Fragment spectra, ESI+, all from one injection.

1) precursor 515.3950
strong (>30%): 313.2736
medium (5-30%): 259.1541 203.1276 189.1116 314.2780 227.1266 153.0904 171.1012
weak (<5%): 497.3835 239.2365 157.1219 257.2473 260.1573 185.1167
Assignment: Ion C29H55O7+, likely [M+H]+ of C29H54O7; structure open. Likely class: Glycerolipids. Retention 10.9 min.
Peak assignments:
- 153.0904 = C9H13O2+
- 157.1219 = C9H17O2+
- 171.1012 = C9H15O3+
- 189.1116 = C9H17O4+
- 203.1276 = C10H19O4+
- 227.1266 = C12H19O4+
- 239.2365 = C16H31O+
- 259.1541 = C13H23O5+
- 313.2736 = C19H37O3+
- 497.3835 = C29H53O6+ (loss of H2O)
Structure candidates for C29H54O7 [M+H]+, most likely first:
- CCCCCCCCCCCCCCCC(=O)OCC(CO)OC(=O)CCCCCCCC(=O)OC (in silico) 0.09
- CCCCCCCCCCCCCCCC(=O)OC(CO)COC(=O)CCCCCCCC(=O)OC (in silico) 0.07
- none of these 0.84

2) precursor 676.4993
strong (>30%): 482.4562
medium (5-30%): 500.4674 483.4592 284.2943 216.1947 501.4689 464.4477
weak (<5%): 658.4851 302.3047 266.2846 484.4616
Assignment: Ion C36H70NO10+, likely [M+H]+ of C36H69NO10; structure open. Retention 11.6 min.
Peak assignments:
- 216.1947 = C12H26NO2+
- 284.2943 = C18H38NO+
- 482.4562 = C30H60NO3+
- 500.4674 = C30H62NO4+
Structure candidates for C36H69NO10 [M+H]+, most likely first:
- CCCCCCCCCCCCCCCC(O)C(COC1OC(C(=O)O)C(O)C(O)C1O)NC(=O)C(O)CCCCCCCCCC (in silico) 0.19
- none of these 0.81

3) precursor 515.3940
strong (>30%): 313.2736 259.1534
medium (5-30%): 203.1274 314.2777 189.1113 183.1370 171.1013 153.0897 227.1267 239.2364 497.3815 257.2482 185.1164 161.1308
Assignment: Ion C29H55O7+, likely [M+H]+ of C29H54O7; structure open. Likely class: Glycerolipids. Retention 10.5 min.
Peak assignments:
- 153.0897 = C9H13O2+
- 171.1013 = C9H15O3+
- 183.1370 = C11H19O2+
- 185.1164 = C10H17O3+
- 189.1113 = C9H17O4+
- 203.1274 = C10H19O4+
- 227.1267 = C12H19O4+
- 239.2364 = C16H31O+
- 259.1534 = C13H23O5+
- 313.2736 = C19H37O3+
- 497.3815 = C29H53O6+ (loss of H2O)
Structure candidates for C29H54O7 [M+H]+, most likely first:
- CCCCCCCCCCCCCCCC(=O)OCC(CO)OC(=O)CCCCCCCC(=O)OC (in silico) 0.09
- CCCCCCCCCCCCCCCC(=O)OC(CO)COC(=O)CCCCCCCC(=O)OC (in silico) 0.07
- none of these 0.84

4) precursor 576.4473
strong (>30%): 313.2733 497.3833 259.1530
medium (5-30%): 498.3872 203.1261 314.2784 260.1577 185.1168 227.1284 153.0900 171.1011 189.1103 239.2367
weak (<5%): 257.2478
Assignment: Ion C31H62NO8+, likely [M+NH4]+ of C31H58O8; structure open. Likely class: Glycerolipids. Retention 11.6 min.
Peak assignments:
- 153.0900 = C9H13O2+
- 171.1011 = C9H15O3+
- 185.1168 = C10H17O3+
- 203.1261 = C10H19O4+
- 239.2367 = C16H31O+
- 259.1530 = C13H23O5+
- 313.2733 = C19H37O3+
- 497.3833 = C29H53O6+ (loss of C2H9NO2)

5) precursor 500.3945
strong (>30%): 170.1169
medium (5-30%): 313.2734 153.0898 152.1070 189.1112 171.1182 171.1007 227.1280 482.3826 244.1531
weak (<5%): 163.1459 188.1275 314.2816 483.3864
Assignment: Ion C28H54NO6+, likely [M+H]+ of C28H53NO6; structure open. Likely class: Glycerolipids. Retention 10.9 min.
Peak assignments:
- 152.1070 = C9H14NO+
- 153.0898 = C9H13O2+
- 170.1169 = C9H16NO2+
- 171.1007 = C9H15O3+
- 188.1275 = C9H18NO3+
- 189.1112 = C9H17O4+
- 227.1280 = C12H19O4+
- 244.1531 = C12H22NO4+
- 313.2734 = C19H37O3+
- 482.3826 = C28H52NO5+ (loss of H2O)
Structure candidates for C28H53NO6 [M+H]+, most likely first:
- CCCCCCCCCCCCCCCC(=O)OC(CO)COC(=O)CCCCCCCC(N)=O (in silico) 0.04
- CCCCCCCCCCCCCCCC(=O)OCC(O)COC(=O)CCCCCCCC(N)=O (in silico) 0.04
- CCCCCCCCCCCCCCCC(=O)OCC(CO)OC(=O)CCCCCCCC(N)=O (in silico) 0.03
- none of these 0.89

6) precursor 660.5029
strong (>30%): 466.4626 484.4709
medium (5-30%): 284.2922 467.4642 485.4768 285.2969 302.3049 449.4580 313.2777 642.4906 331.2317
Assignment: Ion C36H70NO9+, likely [M+H]+ of C36H69NO9; structure open. Likely class: Sphingolipids. Retention 11.7 min.
Peak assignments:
- 302.3049 = C18H40NO2+
- 466.4626 = C30H60NO2+
- 484.4709 = C30H62NO3+
- 642.4906 = C36H68NO8+ (loss of H2O)
Structure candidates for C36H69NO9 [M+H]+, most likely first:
- CCCCCCCCCCCCCCCC(O)C(COC1OC(C(=O)O)C(O)C(O)C1O)NC(=O)CCCCCCCCCCC (in silico) 0.20
- none of these 0.80

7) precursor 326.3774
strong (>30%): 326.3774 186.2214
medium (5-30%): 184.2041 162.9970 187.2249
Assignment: Ion formula C22H48N+; adduct and structure open. Likely class: Organonitrogen compounds. Retention 12.3 min.
Peak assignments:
- 186.2214 = C12H28N+
- 326.3774 = C22H48N+ precursor

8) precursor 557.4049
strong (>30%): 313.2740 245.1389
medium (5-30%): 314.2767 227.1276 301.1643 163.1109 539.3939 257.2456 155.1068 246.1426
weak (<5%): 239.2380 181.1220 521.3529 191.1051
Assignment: Ion C31H57O8+, likely [M+H]+ of C31H56O8; structure open. Retention 10.3 min.
Peak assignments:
- 155.1068 = C9H15O2+
- 163.1109 = C11H15O+
- 227.1276 = C12H19O4+
- 257.2456 = C16H33O2+
- 301.1643 = C15H25O6+
- 313.2740 = C19H37O3+
- 539.3939 = C31H55O7+ (loss of H2O)

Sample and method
Source: Synechococcus sp.
Acquired on: maXis
This injection: method: positive mode, MS2, maXis; extract: PPL solid phase extract in 50% methanol; material: algae extract only (Synechococcus)
Study: DOM LCMS Interlab Ring Trial - Lab 10
MassIVE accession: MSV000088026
